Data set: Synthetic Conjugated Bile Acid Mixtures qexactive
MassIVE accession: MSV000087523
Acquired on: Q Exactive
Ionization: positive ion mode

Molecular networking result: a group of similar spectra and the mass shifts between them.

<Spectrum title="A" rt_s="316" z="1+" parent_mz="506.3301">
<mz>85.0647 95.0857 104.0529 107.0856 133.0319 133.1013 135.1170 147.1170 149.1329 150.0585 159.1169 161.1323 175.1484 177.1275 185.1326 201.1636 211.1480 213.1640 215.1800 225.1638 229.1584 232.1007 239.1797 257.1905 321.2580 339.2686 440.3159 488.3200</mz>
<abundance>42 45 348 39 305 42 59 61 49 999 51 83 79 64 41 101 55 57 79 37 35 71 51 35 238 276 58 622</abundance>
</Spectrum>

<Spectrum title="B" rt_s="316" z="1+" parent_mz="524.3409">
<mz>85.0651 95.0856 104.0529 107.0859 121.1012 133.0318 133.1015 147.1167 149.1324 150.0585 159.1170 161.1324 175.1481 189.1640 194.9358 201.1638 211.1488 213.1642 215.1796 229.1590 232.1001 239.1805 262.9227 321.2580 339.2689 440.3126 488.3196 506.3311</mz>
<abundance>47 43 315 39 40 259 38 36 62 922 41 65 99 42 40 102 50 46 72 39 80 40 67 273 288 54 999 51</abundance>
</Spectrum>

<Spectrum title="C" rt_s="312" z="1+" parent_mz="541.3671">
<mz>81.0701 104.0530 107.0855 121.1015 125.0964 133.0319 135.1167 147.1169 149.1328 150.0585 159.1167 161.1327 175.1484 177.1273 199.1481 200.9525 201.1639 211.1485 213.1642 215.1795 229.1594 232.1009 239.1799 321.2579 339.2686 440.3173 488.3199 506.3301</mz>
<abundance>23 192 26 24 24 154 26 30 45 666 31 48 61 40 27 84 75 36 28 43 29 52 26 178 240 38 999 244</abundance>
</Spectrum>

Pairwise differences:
C = B +H3N (17.0262)
B = A +H2O (18.0108)

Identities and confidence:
C: [M+NH4]+ of Met-CDCA (C29H49NO5S); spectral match. CSCCC(NC(=O)CCC(C)C1CCC2C3C(O)CC4CC(O)CCC4(C)C3CCC12C)C(=O)O Alternative with the same formula: Met-DCA (CSCCC(NC(=O)CCC(C)C1CCC2C3CCC4CC(O)CCC4(C)C3CC(O)C12C)C(=O)O).
B: Likely formula C29H49NO5S ([M+H]+, ion C29H50NO5S+). Likely class: Steroids and steroid derivatives.
A: The ion is C29H48NO4S+. Likely class: Steroids and steroid derivatives.
